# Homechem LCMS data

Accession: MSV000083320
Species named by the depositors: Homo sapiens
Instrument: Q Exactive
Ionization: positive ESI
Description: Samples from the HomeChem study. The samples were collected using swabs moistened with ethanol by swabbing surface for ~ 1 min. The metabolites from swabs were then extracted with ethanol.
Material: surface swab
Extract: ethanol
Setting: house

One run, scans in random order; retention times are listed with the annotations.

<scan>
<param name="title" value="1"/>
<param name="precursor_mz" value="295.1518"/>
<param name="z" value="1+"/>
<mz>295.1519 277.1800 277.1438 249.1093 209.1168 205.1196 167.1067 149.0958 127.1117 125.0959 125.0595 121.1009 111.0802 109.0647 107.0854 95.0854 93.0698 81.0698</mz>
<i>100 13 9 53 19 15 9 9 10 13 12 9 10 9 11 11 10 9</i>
<annotation>"C14H24NaO5+ (precursor)" "" "" "C12H18NaO4+" "C12H17O3+" "C11H18NaO2+" "C10H15O2+" "C10H13O+" "C8H15O+" "" "C7H9O2+" "C9H13+" "C7H11O+" "C7H9O+" "C8H11+" "C7H11+" "C7H9+" "C6H9+"</annotation>
</scan>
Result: Composition C14H24NaO5+; not identified further. This ion alone may not settle the call. Retention time: 3.7 min.

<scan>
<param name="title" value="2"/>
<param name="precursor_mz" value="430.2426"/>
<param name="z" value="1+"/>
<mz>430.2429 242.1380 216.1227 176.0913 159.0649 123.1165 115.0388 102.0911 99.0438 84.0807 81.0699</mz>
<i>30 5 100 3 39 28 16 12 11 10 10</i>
<annotation>"C21H36NO8+ (precursor)" "C12H20NO4+" "C10H18NO4+" "" "C7H11O4+" "C9H15+" "C5H7O3+" "C5H12NO+" "C5H7O2+" "C5H10N+" "C6H9+"</annotation>
</scan>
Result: Composition C21H36NO8+; not identified further. Retention time: 3.0 min.

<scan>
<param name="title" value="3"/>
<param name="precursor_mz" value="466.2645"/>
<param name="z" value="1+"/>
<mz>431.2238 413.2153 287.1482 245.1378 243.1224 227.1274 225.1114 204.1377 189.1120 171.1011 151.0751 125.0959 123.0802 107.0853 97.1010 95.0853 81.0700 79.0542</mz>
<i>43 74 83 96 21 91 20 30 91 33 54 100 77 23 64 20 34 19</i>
<annotation>"" "C21H33O8+" "C14H23O6+" "C12H21O5+" "C12H19O5+" "C12H19O4+" "C12H17O4+" "C13H18NO+" "C9H17O4+" "C9H15O3+" "C9H11O2+" "" "C8H11O+" "C8H11+" "C7H13+" "C7H11+" "C6H9+" "C6H7+"</annotation>
</scan>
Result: Composition C21H40NO10+; not identified further. Retention time: 3.8 min.

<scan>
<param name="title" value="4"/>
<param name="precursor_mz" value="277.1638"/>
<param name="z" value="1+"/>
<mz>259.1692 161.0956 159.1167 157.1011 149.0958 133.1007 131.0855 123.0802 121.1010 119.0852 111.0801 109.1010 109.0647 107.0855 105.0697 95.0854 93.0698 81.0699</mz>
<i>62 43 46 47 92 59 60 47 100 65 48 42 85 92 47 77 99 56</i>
<annotation>"" "C11H13O+" "C12H15+" "C12H13+" "C10H13O+" "C10H13+" "C10H11+" "C8H11O+" "C9H13+" "C9H11+" "C7H11O+" "C8H13+" "C7H9O+" "C8H11+" "C8H9+" "C7H11+" "C7H9+" "C6H9+"</annotation>
</scan>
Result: Composition C13H25O6+; not identified further. This ion alone may not settle the call. Retention time: 3.6 min.

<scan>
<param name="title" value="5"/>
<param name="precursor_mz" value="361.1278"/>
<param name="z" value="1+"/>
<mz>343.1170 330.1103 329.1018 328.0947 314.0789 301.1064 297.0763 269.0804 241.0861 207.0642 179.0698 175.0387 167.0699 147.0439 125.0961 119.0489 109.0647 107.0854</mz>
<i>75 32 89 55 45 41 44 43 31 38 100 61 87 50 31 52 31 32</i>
<annotation>"C19H19O6+" "C18H18O6+•" "C18H17O6+" "C18H16O6+•" "C17H14O6+•" "C17H17O5+" "C17H13O5+" "C16H13O4+" "C15H13O3+" "C11H11O4+" "C10H11O3+" "C10H7O3+" "C9H11O3+" "C9H7O2+" "" "C8H7O+" "C7H9O+" "C8H11+"</annotation>
</scan>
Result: Composition C19H21O7+; not identified further. Retention time: 3.5 min.

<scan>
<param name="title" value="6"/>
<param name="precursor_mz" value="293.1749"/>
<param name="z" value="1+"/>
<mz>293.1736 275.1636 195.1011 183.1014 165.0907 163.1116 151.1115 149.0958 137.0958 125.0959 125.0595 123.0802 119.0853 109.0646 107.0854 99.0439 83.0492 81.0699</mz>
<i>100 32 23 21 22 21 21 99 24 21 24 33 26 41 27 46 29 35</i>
<annotation>"C17H25O4+ (precursor)" "C17H23O3+" "C11H15O3+" "C10H15O3+" "C10H13O2+" "C11H15O+" "C10H15O+" "C10H13O+" "C9H13O+" "" "C7H9O2+" "C8H11O+" "C9H11+" "C7H9O+" "C8H11+" "C5H7O2+" "C5H7O+" "C6H9+"</annotation>
</scan>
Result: Composition C17H25O4+; not identified further. Retention time: 3.3 min.

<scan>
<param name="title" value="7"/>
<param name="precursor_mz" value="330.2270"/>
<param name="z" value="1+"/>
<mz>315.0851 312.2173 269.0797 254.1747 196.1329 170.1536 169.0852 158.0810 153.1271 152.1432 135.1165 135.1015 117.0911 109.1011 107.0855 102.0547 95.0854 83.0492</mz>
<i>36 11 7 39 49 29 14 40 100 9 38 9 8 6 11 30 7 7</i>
<annotation>"" "C17H30NO4+" "" "C14H24NO3+" "C11H18NO2+" "C10H20NO+" "C9H13O3+" "C7H12NO3+" "C10H17O+" "C10H18N+" "C10H15+" "C6H15O3+" "C6H13O2+" "C8H13+" "C8H11+" "C4H8NO2+" "C7H11+" "C5H7O+"</annotation>
</scan>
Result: Ion C17H32NO5+, likely [M+H]+ of C17H31NO5; structure open. Retention time: 3.8 min.

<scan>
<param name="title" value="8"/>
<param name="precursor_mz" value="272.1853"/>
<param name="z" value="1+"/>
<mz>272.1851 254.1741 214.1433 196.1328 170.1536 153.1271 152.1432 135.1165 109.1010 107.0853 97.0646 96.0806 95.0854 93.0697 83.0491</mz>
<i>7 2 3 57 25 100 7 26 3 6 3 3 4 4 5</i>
<annotation>"C14H26NO4+ (precursor)" "" "" "C11H18NO2+" "C10H20NO+" "C10H17O+" "C10H18N+" "C10H15+" "" "C8H11+" "" "" "" "C7H9+" "C5H7O+"</annotation>
</scan>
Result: Composition C14H26NO4+; not identified further. Retention time: 3.4 min.

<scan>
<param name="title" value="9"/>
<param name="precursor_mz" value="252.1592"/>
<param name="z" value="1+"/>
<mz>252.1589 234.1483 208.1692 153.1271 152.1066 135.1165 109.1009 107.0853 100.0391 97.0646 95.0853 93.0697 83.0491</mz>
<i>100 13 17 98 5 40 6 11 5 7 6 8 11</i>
<annotation>"C14H22NO3+ (precursor)" "C14H20NO2+" "C13H22NO+" "C10H17O+" "C9H14NO+" "C10H15+" "C8H13+" "C8H11+" "C4H6NO2+" "C6H9O+" "C7H11+" "C7H9+" "C5H7O+"</annotation>
</scan>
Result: Ion C14H22NO3+, likely [M+H]+ of C14H21NO3; structure open. Retention time: 3.4 min.

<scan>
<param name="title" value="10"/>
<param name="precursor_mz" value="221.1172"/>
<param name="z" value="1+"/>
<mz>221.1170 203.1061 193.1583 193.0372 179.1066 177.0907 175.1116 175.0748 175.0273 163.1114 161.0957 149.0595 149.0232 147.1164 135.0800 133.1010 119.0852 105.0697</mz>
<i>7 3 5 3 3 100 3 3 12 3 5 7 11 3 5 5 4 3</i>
<annotation>"C13H17O3+ (precursor)" "" "" "" "" "C11H13O2+" "" "" "" "" "C11H13O+" "C9H9O2+" "C8H5O3+" "" "" "C10H13+" "C9H11+" ""</annotation>
</scan>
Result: Composition C13H17O3+; not identified further. Retention time: 3.1 min.

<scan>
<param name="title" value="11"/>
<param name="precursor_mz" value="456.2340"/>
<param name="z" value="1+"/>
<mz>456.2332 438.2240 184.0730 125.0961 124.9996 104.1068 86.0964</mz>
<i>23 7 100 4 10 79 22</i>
<annotation>"C19H39NO9P+ (precursor)" "C19H37NO8P+" "C5H15NO4P+" "" "C2H6O4P+" "C5H14NO+" "C5H12N+"</annotation>
</scan>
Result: Ion C19H39NO9P+, likely [M+H]+ of C19H38NO9P; structure open. Likely class: Glycerophospholipids. Retention time: 3.4 min.
Chance of each structure for C19H38NO9P [M+H]+: CCOC(=O)CCCCCCCC(=O)OCC(O)COP(=O)([O-])OCC[N+](C)(C)C (in silico), p=0.13; none of these, p=0.87
